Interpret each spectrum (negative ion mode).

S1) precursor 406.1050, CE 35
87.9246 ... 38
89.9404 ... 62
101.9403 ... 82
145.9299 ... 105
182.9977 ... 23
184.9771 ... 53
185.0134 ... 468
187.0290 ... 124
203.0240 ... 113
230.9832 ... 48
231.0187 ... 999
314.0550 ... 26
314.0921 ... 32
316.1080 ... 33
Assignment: No annotation. RT 2.4 min.

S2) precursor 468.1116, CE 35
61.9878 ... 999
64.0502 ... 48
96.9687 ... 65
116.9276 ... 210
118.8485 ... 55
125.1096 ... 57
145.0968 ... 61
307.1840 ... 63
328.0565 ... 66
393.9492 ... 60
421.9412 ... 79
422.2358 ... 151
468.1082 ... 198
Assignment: No confident match or formula. RT 3.8 min.

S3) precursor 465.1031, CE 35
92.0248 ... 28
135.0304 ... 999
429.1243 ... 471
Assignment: C16H22ClN4O10-; most likely C16H22N4O10 as [M+Cl]-. No structure assigned. This ion alone may not settle the call. Estimated probability 0.92. RT 4.2 min.
Annotated peaks: 135.0304 = C5H3N4O-; 429.1243 = C16H21N4O10- (HCl lost)

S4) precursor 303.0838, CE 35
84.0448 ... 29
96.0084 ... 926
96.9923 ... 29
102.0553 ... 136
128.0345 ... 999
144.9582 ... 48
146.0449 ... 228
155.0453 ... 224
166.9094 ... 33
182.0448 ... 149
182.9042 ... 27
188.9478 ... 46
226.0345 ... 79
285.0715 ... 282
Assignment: C11H16N2O8, seen as [M-H]-. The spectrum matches spaglumic acid, CC(=O)NC(CC(=O)O)C(=O)NC(CCC(=O)O)C(=O)O (MSI level 2). RT 3.2 min.
Annotated peaks: 84.0448 = C4H6NO-; 96.0084 = C4H2NO2-; 96.9923 = C4HO3-; 102.0553 = C4H8NO2-; 128.0345 = C5H6NO3- (piece *C(CC(=O)O)NC(C)=O); 146.0449 = C5H8NO4- (piece *NC(CCC(=O)O)C(=O)O); 155.0453 = C6H7N2O3- (C5H8O5 lost); 182.0448 = C8H8NO4- (C3H7NO4 lost); 226.0345 = C9H8NO6- (C2H7NO2 lost); 285.0715 = C11H13N2O7- (H2O lost)

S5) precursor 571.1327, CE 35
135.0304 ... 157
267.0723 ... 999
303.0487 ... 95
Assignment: The ion is C20H24ClN8O10-. This ion alone may not settle the call. Estimated probability 0.97. RT 4.0 min.
Annotated peaks: 135.0304 = C5H3N4O-

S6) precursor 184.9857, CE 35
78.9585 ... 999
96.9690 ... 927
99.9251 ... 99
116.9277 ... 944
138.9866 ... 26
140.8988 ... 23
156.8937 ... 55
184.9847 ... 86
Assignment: C3H6O7P-; most likely C3H7O7P as [M-H]-. No structure assigned. Estimated probability 0.99. RT 3.8 min.
Annotated peaks: 78.9585 = O3P- (C3H6O4 lost); 96.9690 = H2O4P- (C3H4O3 lost); 184.9847 = C3H6O7P- (precursor)
Structure candidates for C3H7O7P [M-H]-, most likely first: 0.34 2-phosphoglyceric acid, O=C(O)C(CO)OP(=O)(O)O; 0.30 3-phosphoglyceric acid, O=C(O)C(O)COP(=O)(O)O; 0.04 phosphono 2,3-dihydroxypropanoate, O=C(OP(=O)(O)O)C(O)CO; 0.32 something else

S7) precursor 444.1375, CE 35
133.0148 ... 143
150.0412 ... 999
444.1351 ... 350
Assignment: C16H22N5O10-; most likely C16H23N5O10 as [M-H]-. No structure assigned. Likely class: Purine nucleosides. Estimated probability 0.98. RT 4.1 min.
Annotated peaks: 150.0412 = C5H4N5O-; 444.1351 = C16H22N5O10- (precursor)

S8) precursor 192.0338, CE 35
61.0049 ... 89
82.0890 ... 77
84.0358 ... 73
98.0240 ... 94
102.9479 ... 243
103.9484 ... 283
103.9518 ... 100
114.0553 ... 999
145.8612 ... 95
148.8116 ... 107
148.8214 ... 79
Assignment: C6H10NO4S-; most likely C6H11NO4S as [M-H]-. No structure assigned. Estimated probability 0.94. RT 4.8 min.
Annotated peaks: 98.0240 = C4H4NO2- (C2H6O2S lost); 114.0553 = C5H8NO2- (CH2O2S lost)
Structure candidates for C6H11NO4S [M-H]-, most likely first: 0.16 2-(1-carboxyethylamino)-3-sulfanylpropanoic acid, CC(NC(CS)C(=O)O)C(=O)O; 0.16 Lactoylcysteine, CC(O)C(=O)NC(CS)C(=O)O; 0.68 something else

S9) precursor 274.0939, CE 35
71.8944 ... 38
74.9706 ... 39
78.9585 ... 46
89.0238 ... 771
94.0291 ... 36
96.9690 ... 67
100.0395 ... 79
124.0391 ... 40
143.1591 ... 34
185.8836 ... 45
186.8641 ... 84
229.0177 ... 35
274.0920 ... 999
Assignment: C11H16NO7-; most likely C11H17NO7 as [M-H]-. No structure assigned. Estimated probability 0.95. RT 4.6 min.
Annotated peaks: 89.0238 = C3H5O3- (C8H11NO4 lost); 94.0291 = C5H4NO- (C6H12O6 lost); 100.0395 = C4H6NO2- (C7H10O5 lost); 124.0391 = C6H6NO2- (C5H10O5 lost); 274.0920 = C11H16NO7- (precursor)
Structure candidates for C11H17NO7 [M-H]-, most likely first: 0.48 CC(O)=NC1C2OCC(O2)C(O)C1OC(C)C(=O)O; 0.52 something else

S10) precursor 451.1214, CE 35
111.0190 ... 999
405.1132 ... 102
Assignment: The ion is C16H23N2O13-. Estimated probability 0.99. RT 3.7 min.
Annotated peaks: 111.0190 = C4H3N2O2-; 405.1132 = C15H21N2O11- (CH2O2 lost)

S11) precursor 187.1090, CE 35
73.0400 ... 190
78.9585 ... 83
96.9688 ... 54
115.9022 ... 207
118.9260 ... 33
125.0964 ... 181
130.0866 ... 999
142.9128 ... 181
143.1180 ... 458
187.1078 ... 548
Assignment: C8H15N2O3-; most likely C8H16N2O3 as [M-H]-. No structure assigned. Estimated probability 0.93. RT 4.7 min.
Annotated peaks: 73.0400 = C2H5N2O- (C6H10O2 lost); 130.0866 = C6H12NO2- (C2H3NO lost); 143.1180 = C7H15N2O- (CO2 lost); 187.1078 = C8H15N2O3- (precursor)
Structure candidates for C8H16N2O3 [M-H]-, most likely first: 0.38 Gly-Leu, CC(C)CC(NC(=O)CN)C(=O)O; 0.06 Gly-Ile, CCC(C)C(NC(=O)CN)C(=O)O; 0.56 something else

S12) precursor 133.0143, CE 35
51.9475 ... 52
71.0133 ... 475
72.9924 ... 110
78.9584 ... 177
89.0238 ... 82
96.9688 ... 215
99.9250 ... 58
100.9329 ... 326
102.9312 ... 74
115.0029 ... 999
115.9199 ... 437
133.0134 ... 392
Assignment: The ion is C4H5O5-. Estimated probability 1.00. RT 4.4 min.
Annotated peaks: 71.0133 = C3H3O2- (CH2O3 lost); 72.9924 = C2HO3- (C2H4O2 lost); 89.0238 = C3H5O3- (CO2 lost); 115.0029 = C4H3O4- (H2O lost); 133.0134 = C4H5O5- (precursor)

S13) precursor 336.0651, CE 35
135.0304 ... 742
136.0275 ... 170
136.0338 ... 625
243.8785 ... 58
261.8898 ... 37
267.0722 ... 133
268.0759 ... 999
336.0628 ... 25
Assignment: Unknown. RT 4.0 min.

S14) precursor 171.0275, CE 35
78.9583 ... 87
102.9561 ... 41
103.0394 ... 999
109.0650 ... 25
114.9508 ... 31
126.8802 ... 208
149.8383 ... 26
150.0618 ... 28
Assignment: Unknown. RT 3.0 min.

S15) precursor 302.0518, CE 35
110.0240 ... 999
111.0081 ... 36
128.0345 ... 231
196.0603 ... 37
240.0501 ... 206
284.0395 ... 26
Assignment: C11H12NO9-; most likely C11H13NO9 as [M-H]-. No structure assigned. Likely class: Carboxylic acids and derivatives. Estimated probability 0.98. RT 4.1 min.
Annotated peaks: 110.0240 = C5H4NO2- (C6H8O7 lost); 128.0345 = C5H6NO3- (C6H6O6 lost); 240.0501 = C10H10NO6- (CH2O3 lost)
Structure candidates for C11H13NO9 [M-H]-, most likely first: 0.12 O=C(O)CCC(C(=O)O)N1C(=O)CC(O)(CC(=O)O)C1=O; 0.11 O=C(O)C=C(CC(=O)NC(CCC(=O)O)C(=O)O)C(=O)O (in silico); 0.77 something else

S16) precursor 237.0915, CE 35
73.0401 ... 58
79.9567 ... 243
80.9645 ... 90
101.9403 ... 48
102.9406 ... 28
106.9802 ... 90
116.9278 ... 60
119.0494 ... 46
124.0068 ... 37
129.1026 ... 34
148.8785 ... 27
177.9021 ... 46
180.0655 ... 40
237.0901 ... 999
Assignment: C8H17N2O4S-; most likely C8H18N2O4S as [M-H]-. No structure assigned. Likely class: Carboxylic acids and derivatives. Estimated probability 0.93. RT 3.9 min.
Annotated peaks: 73.0401 = C2H5N2O- (C6H12O3S lost); 80.9645 = HO3S- (C8H16N2O lost); 106.9802 = C2H3O3S- (C6H14N2O lost); 119.0494 = C8H7O- (H10N2O3S lost); 124.0068 = C2H6NO3S- (C6H11NO lost); 129.1026 = C6H13N2O- (C2H4O3S lost); 237.0901 = C8H17N2O4S- (precursor)

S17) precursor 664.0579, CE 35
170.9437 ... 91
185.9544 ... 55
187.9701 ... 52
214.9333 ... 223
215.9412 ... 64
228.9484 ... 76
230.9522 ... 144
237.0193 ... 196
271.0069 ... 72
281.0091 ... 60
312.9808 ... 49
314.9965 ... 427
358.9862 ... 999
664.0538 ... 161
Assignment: No confident match or formula. RT 2.8 min.

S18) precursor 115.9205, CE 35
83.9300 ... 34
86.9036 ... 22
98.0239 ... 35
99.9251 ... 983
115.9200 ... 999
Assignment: No annotation. RT 4.2 min.

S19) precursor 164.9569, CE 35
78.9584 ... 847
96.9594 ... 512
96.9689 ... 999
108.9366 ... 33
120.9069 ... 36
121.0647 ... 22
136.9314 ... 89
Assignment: Unknown. RT 3.3 min.

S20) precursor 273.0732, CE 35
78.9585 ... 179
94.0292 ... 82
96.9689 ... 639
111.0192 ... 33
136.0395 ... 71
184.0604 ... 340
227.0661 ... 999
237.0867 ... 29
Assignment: The ion is C10H13N2O7-. Likely class: Pyrimidine nucleosides. Estimated probability 0.99. RT 3.4 min.
Annotated peaks: 94.0292 = C5H4NO- (C5H9NO6 lost); 136.0395 = C7H6NO2- (C3H7NO5 lost); 184.0604 = C8H10NO4- (C2H3NO3 lost); 227.0661 = C9H11N2O5- (CH2O2 lost)

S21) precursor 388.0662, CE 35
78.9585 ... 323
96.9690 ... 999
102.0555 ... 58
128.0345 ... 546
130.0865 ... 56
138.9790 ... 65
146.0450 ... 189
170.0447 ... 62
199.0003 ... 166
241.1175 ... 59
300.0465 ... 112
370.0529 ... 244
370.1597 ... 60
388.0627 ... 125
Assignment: C11H19NO12P-; most likely C11H20NO12P as [M-H]-. No structure assigned. Estimated probability 0.97. RT 4.7 min.
Annotated peaks: 78.9585 = O3P-; 96.9690 = H2O4P-; 102.0555 = C4H8NO2-; 128.0345 = C5H6NO3-; 130.0865 = C6H12NO2-; 138.9790 = C2H4O5P-; 146.0450 = C5H8NO4-; 170.0447 = C7H8NO4-; 199.0003 = C4H8O7P- (C7H11NO5 lost); 300.0465 = C8H15NO9P- (C3H4O3 lost); 370.0529 = C11H17NO11P- (H2O lost); 388.0627 = C11H19NO12P- (precursor)
Structure candidates for C11H20NO12P [M-H]-, most likely first: 0.19 5-N-Acetyl-9-O-phospho-neuraminic acid, CC(=O)NC1C(O)CC(O)(C(=O)O)OC1C(O)C(O)COP(=O)(O)O; 0.05 CC(=O)NC(C(O)CC(=O)C(=O)O)C(O)C(O)C(O)COP(=O)(O)O; 0.04 NC(CCC(=O)OC(C=O)C(O)C(O)C(O)COP(=O)(O)O)C(=O)O; 0.72 something else

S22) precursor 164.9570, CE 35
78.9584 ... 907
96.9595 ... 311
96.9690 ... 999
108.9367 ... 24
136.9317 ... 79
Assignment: No annotation. RT 2.5 min.

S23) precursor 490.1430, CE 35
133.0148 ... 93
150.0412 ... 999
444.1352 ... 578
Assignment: The ion is C17H24N5O12-. Estimated probability 0.95. RT 4.1 min.
Annotated peaks: 150.0412 = C5H4N5O-; 444.1352 = C16H22N5O10- (CH2O2 lost)

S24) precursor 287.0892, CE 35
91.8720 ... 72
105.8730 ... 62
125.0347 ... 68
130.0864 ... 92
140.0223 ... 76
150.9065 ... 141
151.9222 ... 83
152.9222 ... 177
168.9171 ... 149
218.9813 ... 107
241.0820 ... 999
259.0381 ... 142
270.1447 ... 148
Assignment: The ion is C11H15N2O7-. Estimated probability 0.99. RT 4.7 min.
Annotated peaks: 125.0347 = C5H5N2O2- (C6H10O5 lost); 130.0864 = C6H12NO2- (C5H3NO5 lost); 241.0820 = C10H13N2O5- (CH2O2 lost)

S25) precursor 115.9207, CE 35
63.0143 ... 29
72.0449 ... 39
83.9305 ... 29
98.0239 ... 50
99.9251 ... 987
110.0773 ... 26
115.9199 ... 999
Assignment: Unknown. RT 3.9 min.

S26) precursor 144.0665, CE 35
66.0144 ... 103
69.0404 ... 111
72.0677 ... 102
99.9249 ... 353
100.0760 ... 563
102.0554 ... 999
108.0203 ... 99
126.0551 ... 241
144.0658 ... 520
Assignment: The ion is C6H10NO3-. Estimated probability 0.99. RT 3.4 min.
Annotated peaks: 100.0760 = C5H10NO- (CO2 lost); 102.0554 = C4H8NO2- (C2H2O lost); 126.0551 = C6H8NO2- (H2O lost); 144.0658 = C6H10NO3- (precursor)
Structure candidates for C6H11NO3 [M-H]-, most likely first: 0.21 4-acetamidobutanoate, CC(=O)NCCCC(=O)O; 0.03 2-acetamidobutanoic acid, CCC(NC(C)=O)C(=O)O; 0.76 something else

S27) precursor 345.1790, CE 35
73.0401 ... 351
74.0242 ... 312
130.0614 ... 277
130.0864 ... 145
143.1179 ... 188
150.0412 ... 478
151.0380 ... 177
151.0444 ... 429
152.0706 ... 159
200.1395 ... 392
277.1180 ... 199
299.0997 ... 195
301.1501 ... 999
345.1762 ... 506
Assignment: C14H25N4O6-; most likely C14H26N4O6 as [M-H]-. No structure assigned. Likely class: Polypeptides. Estimated probability 0.97. RT 5.0 min.
Annotated peaks: 73.0401 = C2H5N2O-; 74.0242 = C2H4NO2-; 130.0614 = C4H8N3O2-; 130.0864 = C6H12NO2-; 143.1179 = C7H15N2O-; 151.0380 = C6H5N3O2-•; 152.0706 = C8H10NO2- (C6H15N3O4 lost); 200.1395 = C9H18N3O2- (C5H7NO4 lost); 301.1501 = C12H21N4O5- (C2H4O lost); 345.1762 = C14H25N4O6- (precursor)

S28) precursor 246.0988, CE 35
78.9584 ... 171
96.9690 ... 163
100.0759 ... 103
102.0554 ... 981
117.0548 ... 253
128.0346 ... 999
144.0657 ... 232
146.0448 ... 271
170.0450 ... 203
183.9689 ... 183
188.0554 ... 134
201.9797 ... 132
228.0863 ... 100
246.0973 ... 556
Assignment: C10H16NO6-; most likely C10H17NO6 as [M-H]-. No structure assigned. Estimated probability 0.82. RT 4.8 min.
Annotated peaks: 100.0759 = C5H10NO- (C5H6O5 lost); 102.0554 = C4H8NO2- (C6H8O4 lost); 117.0548 = C5H9O3- (C5H7NO3 lost); 128.0346 = C5H6NO3- (C5H10O3 lost); 144.0657 = C6H10NO3- (C4H6O3 lost); 146.0448 = C5H8NO4- (C5H8O2 lost); 170.0450 = C7H8NO4- (C3H8O2 lost); 188.0554 = C7H10NO5- (C3H6O lost); 228.0863 = C10H14NO5- (H2O lost); 246.0973 = C10H16NO6- (precursor)
Structure candidates for C10H17NO6 [M-H]-, most likely first: 0.27 2-[(3-hydroxy-3-methylbutanoyl)amino]pentanedioic acid, CC(C)(O)CC(=O)NC(CCC(=O)O)C(=O)O; 0.07 3-hydroxypentanoyl glutamic acid, CCC(O)CC(=O)NC(CCC(=O)O)C(=O)O (in silico); 0.66 something else

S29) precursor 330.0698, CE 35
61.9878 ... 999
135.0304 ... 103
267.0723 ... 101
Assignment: Level 4: C10H12N5O8-. RT 4.0 min.
Annotated peaks: 135.0304 = C5H3N4O- (C5H9NO7 lost)

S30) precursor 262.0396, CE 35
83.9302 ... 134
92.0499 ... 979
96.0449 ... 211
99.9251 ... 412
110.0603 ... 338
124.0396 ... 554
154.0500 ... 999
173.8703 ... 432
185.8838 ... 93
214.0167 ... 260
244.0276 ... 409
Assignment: Ion formula probably C9H12NO6S-. Estimated probability 0.70. RT 4.8 min.
Annotated peaks: 92.0499 = C6H6N- (C3H6O6S lost); 96.0449 = C5H6NO- (C4H6O5S lost); 110.0603 = C6H8NO- (C3H4O5S lost); 124.0396 = C6H6NO2- (C3H6O4S lost); 154.0500 = C7H8NO3- (C2H4O3S lost); 214.0167 = C8H8NO4S- (CH4O2 lost); 244.0276 = C9H10NO5S- (H2O lost)

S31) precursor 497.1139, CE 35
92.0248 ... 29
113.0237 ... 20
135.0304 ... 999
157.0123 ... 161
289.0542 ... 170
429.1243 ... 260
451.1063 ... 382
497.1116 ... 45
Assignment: The ion is C17H22N4NaO12-. Likely class: Purine nucleosides. This ion alone may not settle the call. Estimated probability 0.97. RT 4.2 min.
Annotated peaks: 135.0304 = C5H3N4O-; 429.1243 = C16H21N4O10- (CHNaO2 lost); 451.1063 = C16H20N4NaO10- (CH2O2 lost); 497.1116 = C17H22N4NaO12- (precursor)

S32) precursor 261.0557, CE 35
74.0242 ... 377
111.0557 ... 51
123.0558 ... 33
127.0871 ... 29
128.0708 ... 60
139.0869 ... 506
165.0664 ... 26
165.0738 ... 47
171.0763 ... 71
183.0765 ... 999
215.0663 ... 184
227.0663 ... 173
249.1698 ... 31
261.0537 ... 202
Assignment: C9H13N2O5S-; most likely C9H14N2O5S as [M-H]-. No structure assigned. Likely class: Carboxylic acids and derivatives. Estimated probability 0.97. RT 4.5 min.
Annotated peaks: 74.0242 = C2H4NO2- (C7H9NO3S lost); 111.0557 = C5H7N2O- (C4H6O4S lost); 128.0708 = C6H10NO2- (C3H3NO3S lost); 139.0869 = C7H11N2O- (C2H2O4S lost); 171.0763 = C7H11N2O3- (C2H2O2S lost); 183.0765 = C8H11N2O3- (CH2O2S lost); 215.0663 = C8H11N2O5- (CH2S lost); 227.0663 = C9H11N2O5- (H2S lost); 261.0537 = C9H13N2O5S- (precursor)
Structure candidates for C9H14N2O5S [M-H]-, most likely first: 0.14 O=C(O)CNC(=O)C1CCSCC(C(=O)O)N1 (in silico); 0.03 2-(1,3-thiazolidine-4-carbonylamino)pentanedioic acid, O=C(O)CCC(NC(=O)C1CSCN1)C(=O)O; 0.83 something else

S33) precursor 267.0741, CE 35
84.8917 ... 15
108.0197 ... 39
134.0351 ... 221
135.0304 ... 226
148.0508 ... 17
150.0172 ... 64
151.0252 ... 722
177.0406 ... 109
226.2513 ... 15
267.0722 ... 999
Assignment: C10H11N4O5-; most likely C10H12N4O5 as [M-H]-. No structure assigned. Likely class: Purine nucleosides. Estimated probability 0.99. RT 4.9 min.
Annotated peaks: 108.0197 = C4H2N3O- (C6H9NO4 lost); 134.0351 = C6H4N3O- (C4H7NO4 lost); 135.0304 = C5H3N4O- (C5H8O4 lost); 151.0252 = C5H3N4O2- (C5H8O3 lost); 177.0406 = C7H5N4O2- (C3H6O3 lost); 267.0722 = C10H11N4O5- (precursor)
Structure candidates for C10H12N4O5 [M-H]-, most likely first: 0.13 O=c1[nH]c2cn(C3CC(O)C(CO)O3)c(=O)nc2[nH]1; 0.09 O=c1[nH]c(=O)c2ncn(C3CC(O)C(CO)O3)c2[nH]1; 0.08 O=c1ncc2[nH]c(=O)n(C3CC(O)C(CO)O3)c2[nH]1; 0.08 O=c1[nH]c(=O)n(C2CC(O)C(CO)O2)c2nc[nH]c12; 0.08 O=c1[nH]c2ncn(C3CC(O)C(CO)O3)c(=O)c2[nH]1; 0.54 something else

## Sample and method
Source: Homo sapiens
Mass spectrometer: Thermo Fusion Tribrid Orbitrap
This injection: material: colon biopsy; clinical group: non-IBD control; treatment: none (non-IBD control); sample source: Biopsy; chromatography: Reversed phase; ACQUITY UPLC CSH C18 (100 x 1 mm, 1.7 um)
Project: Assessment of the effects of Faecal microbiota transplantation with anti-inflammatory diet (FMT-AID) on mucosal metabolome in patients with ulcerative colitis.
